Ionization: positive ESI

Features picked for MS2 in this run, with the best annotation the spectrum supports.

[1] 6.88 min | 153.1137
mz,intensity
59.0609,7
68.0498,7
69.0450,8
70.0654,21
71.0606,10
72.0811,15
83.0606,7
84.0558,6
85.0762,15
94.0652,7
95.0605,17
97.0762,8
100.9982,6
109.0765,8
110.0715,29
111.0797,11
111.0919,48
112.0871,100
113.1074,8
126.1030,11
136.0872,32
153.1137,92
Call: Fragment formulas: 136.0872 C7H10N3+, 112.0871 C5H10N3+, 111.0919 C6H11N2+, 110.0715 C5H8N3+. Ion formula C7H13N4+; adduct and structure open.

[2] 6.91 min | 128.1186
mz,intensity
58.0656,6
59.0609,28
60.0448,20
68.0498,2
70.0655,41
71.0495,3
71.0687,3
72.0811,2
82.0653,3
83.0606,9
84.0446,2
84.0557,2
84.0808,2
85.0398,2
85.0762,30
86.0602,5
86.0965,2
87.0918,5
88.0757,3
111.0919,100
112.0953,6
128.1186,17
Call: Assigned ions: 111.0919 C6H11N2+, 85.0762 C4H9N2+, 70.0655 C4H8N+, 59.0609 C2H7N2+. Ion formula C6H14N3+; adduct and structure open.
Possible structures for C6H13N3 [M+H]+ (probability): 0.10 2-(2-methyl-4,5-dihydroimidazol-1-yl)ethanamine, CC1=NCCN1CCN | 0.90 none of these

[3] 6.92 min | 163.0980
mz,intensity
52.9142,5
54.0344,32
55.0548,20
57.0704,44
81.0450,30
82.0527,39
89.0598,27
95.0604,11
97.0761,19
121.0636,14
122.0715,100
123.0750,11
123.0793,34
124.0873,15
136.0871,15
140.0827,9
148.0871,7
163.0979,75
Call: Peaks explained: 122.0715 C6H8N3+, 81.0450 C4H5N2+, 57.0704 C4H9+, 54.0344 C3H4N+. Ion formula C8H11N4+; adduct and structure open.

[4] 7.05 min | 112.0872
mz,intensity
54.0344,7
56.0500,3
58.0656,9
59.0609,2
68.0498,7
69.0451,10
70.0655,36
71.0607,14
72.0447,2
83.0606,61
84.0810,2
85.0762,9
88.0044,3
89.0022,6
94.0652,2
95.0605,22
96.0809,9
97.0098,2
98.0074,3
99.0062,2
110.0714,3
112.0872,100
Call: Main product ions: 83.0606 C4H7N2+, 70.0655 C4H8N+. Ion formula C5H10N3+; adduct and structure open.

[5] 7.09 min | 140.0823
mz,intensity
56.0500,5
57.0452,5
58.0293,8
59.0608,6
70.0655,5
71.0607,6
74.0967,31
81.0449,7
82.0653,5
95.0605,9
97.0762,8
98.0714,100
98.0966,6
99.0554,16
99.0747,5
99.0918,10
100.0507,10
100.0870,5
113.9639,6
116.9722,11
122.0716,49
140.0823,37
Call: Fragment formulas: 122.0716 C6H8N3+, 99.0554 C4H7N2O+, 98.0714 C4H8N3+. Likely formula C6H9N3O ([M+H]+, ion C6H10N3O+).

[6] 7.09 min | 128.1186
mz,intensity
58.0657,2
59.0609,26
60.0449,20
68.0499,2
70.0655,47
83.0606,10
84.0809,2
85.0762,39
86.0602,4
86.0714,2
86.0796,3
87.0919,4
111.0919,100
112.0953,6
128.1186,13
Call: Peaks explained: 111.0919 C6H11N2+, 85.0762 C4H9N2+, 70.0655 C4H8N+, 59.0609 C2H7N2+. Ion formula C6H14N3+; adduct and structure open.
Possible structures for C6H13N3 [M+H]+ (probability): 0.10 2-(2-methyl-4,5-dihydroimidazol-1-yl)ethanamine, CC1=NCCN1CCN | 0.90 none of these

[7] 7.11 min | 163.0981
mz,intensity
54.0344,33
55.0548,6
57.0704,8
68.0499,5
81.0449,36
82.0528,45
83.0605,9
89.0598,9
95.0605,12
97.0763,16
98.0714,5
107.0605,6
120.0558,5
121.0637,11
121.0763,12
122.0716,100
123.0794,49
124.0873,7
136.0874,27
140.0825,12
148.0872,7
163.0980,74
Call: Ion formula C8H11N4+; adduct and structure open.

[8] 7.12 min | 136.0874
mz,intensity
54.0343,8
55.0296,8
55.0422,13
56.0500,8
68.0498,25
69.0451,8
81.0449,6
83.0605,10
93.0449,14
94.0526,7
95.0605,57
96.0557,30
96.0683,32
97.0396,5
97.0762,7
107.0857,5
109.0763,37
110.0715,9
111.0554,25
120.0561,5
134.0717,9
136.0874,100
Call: Fragments: 109.0763 C6H9N2+, 95.0605 C5H7N2+. Ion formula C7H10N3+; adduct and structure open.

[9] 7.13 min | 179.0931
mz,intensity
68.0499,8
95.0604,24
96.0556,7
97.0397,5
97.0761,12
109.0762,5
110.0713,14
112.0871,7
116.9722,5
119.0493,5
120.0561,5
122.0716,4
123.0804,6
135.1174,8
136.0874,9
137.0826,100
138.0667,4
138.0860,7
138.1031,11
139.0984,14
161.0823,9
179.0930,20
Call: Fragment formulas: 137.0826 C6H9N4+, 110.0713 C5H8N3+, 97.0761 C5H9N2+, 95.0604 C5H7N2+. Ion formula C8H11N4O+; adduct and structure open.

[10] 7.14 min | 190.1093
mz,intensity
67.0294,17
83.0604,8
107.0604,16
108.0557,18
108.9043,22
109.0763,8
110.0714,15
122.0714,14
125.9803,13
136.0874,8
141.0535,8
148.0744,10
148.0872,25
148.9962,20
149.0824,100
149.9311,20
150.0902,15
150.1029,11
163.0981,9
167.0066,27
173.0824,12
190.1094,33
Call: Assigned ions: 149.0824 C7H9N4+, 148.0872 C8H10N3+, 108.0557 C5H6N3+, 67.0294 C3H3N2+. Best ion formula, uncertain: C9H12N5+.

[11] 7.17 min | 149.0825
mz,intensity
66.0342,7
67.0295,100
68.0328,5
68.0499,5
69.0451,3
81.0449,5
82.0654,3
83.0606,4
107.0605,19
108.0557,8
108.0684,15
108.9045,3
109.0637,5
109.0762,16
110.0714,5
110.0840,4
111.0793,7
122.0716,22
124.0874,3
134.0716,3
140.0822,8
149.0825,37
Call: Main product ions: 122.0716 C6H8N3+, 107.0605 C6H7N2+, 67.0295 C3H3N2+. Ion formula C7H9N4+; adduct and structure open.

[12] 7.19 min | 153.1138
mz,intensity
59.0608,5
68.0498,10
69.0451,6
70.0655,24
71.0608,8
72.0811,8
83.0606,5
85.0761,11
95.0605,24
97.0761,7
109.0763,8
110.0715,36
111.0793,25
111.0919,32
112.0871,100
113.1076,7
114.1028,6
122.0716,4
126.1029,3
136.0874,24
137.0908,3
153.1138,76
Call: Assigned ions: 112.0871 C5H10N3+, 111.0919 C6H11N2+, 110.0715 C5H8N3+. Ion formula C7H13N4+; adduct and structure open.

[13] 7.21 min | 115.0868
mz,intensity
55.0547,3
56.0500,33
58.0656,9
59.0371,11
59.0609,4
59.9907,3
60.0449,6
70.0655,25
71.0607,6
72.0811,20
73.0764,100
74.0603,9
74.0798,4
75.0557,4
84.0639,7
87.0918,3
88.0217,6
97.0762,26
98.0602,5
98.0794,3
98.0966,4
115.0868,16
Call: Peaks explained: 97.0762 C5H9N2+, 73.0764 C3H9N2+, 72.0811 C4H10N+, 70.0655 C4H8N+, 58.0656 C3H8N+, 56.0500 C3H6N+. Likely formula C5H10N2O ([M+H]+, ion C5H11N2O+).
Possible structures for C5H10N2O [M+H]+ (probability): 0.08 N'-prop-1-en-2-ylacetohydrazide, C=C(C)NNC(C)=O | 0.06 N'-[(E)-prop-1-enyl]acetohydrazide, CC=CNNC(C)=O | 0.86 none of these

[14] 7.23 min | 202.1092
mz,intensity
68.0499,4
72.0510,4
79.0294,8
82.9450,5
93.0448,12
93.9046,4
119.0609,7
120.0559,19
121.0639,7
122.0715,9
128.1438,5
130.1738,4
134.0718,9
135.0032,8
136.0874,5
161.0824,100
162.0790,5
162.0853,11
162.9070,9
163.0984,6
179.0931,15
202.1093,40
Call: Assigned ions: 161.0824 C8H9N4+, 134.0718 C7H8N3+, 122.0715 C6H8N3+, 120.0559 C6H6N3+, 93.0448 C5H5N2+, 79.0294 C4H3N2+. Ion formula C10H12N5+; adduct and structure open.

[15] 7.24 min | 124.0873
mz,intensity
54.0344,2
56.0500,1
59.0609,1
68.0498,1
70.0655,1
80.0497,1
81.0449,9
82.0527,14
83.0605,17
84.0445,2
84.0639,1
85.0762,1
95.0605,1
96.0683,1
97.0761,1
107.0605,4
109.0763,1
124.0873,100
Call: Fragments: 107.0605 C6H7N2+, 83.0605 C4H7N2+, 81.0449 C4H5N2+, 54.0344 C3H4N+. Ion formula C6H10N3+; adduct and structure open.

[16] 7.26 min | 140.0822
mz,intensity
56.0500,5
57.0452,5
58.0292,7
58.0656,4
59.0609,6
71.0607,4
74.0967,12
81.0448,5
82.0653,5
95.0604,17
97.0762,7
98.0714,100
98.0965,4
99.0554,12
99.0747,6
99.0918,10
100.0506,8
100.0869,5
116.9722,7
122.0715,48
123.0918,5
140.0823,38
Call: Fragments: 122.0715 C6H8N3+, 98.0714 C4H8N3+, 95.0604 C5H7N2+. Ion formula C6H10N3O+; adduct and structure open.

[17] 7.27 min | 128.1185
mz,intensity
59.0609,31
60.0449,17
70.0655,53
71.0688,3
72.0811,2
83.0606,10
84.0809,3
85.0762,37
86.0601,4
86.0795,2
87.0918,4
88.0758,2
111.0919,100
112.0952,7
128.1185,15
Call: Ion formula C6H14N3+; adduct and structure open.
Possible structures for C6H13N3 [M+H]+ (probability): 0.10 2-(2-methyl-4,5-dihydroimidazol-1-yl)ethanamine, CC1=NCCN1CCN | 0.90 none of these

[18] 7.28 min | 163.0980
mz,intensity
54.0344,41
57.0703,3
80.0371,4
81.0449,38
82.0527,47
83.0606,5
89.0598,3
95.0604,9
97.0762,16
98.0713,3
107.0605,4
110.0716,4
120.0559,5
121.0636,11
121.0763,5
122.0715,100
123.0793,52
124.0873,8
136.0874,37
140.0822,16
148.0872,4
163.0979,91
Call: Peaks explained: 136.0874 C7H10N3+, 122.0715 C6H8N3+, 97.0762 C5H9N2+, 95.0604 C5H7N2+, 81.0449 C4H5N2+, 54.0344 C3H4N+. Ion formula C8H11N4+; adduct and structure open.

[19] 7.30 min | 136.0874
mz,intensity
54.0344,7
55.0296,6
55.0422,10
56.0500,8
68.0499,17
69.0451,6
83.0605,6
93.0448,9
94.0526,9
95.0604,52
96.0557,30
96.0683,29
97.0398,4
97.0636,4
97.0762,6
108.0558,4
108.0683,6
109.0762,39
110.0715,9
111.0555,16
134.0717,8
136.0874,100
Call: Peaks explained: 109.0762 C6H9N2+, 96.0557 C4H6N3+, 95.0604 C5H7N2+. Ion formula C7H10N3+; adduct and structure open.

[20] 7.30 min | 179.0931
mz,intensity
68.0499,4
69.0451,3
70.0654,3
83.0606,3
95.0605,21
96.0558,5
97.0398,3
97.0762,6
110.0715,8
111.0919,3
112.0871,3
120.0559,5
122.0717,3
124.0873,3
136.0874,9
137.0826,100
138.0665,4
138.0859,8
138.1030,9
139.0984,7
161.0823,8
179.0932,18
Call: Assigned ions: 161.0823 C8H9N4+, 137.0826 C6H9N4+, 136.0874 C7H10N3+, 110.0715 C5H8N3+, 97.0762 C5H9N2+, 95.0605 C5H7N2+. Ion formula C8H11N4O+; adduct and structure open.

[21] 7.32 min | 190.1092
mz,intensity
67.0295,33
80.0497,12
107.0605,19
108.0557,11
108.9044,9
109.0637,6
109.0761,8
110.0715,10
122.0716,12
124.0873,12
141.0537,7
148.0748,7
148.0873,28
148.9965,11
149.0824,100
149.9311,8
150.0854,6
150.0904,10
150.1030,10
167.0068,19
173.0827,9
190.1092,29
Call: Main product ions: 149.0824 C7H9N4+, 148.0873 C8H10N3+, 124.0873 C6H10N3+, 122.0716 C6H8N3+, 107.0605 C6H7N2+, 67.0295 C3H3N2+. Ion formula C9H12N5+; adduct and structure open.

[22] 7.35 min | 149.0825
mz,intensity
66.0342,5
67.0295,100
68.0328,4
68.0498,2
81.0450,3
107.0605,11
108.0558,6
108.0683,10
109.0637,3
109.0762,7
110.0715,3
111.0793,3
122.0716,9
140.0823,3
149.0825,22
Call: Peaks explained: 107.0605 C6H7N2+, 67.0295 C3H3N2+. Ion formula C7H9N4+; adduct and structure open.

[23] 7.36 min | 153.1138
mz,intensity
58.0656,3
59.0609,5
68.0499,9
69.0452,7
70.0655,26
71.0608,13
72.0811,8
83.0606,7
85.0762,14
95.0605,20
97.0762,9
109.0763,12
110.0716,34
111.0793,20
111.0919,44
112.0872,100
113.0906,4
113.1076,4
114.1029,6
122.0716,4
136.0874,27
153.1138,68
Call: Fragment formulas: 136.0874 C7H10N3+, 112.0872 C5H10N3+, 111.0919 C6H11N2+, 110.0716 C5H8N3+, 95.0605 C5H7N2+, 70.0655 C4H8N+. Ion formula C7H13N4+; adduct and structure open.

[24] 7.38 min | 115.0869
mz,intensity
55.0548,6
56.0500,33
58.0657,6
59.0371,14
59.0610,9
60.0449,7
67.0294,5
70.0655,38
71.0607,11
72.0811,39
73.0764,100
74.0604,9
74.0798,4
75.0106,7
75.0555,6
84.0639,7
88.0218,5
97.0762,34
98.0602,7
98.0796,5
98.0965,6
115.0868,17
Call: Fragments: 97.0762 C5H9N2+, 73.0764 C3H9N2+, 72.0811 C4H10N+, 70.0655 C4H8N+. Likely formula C5H10N2O ([M+H]+, ion C5H11N2O+).

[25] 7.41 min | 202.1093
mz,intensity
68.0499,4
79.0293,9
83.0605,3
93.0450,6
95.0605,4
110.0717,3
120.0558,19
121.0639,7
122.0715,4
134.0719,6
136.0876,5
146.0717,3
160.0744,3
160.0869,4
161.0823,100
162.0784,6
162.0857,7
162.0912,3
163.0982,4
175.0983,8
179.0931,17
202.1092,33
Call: Fragments: 175.0983 C9H11N4+, 161.0823 C8H9N4+, 134.0719 C7H8N3+, 120.0558 C6H6N3+, 93.0450 C5H5N2+, 79.0293 C4H3N2+. Ion formula C10H12N5+; adduct and structure open.
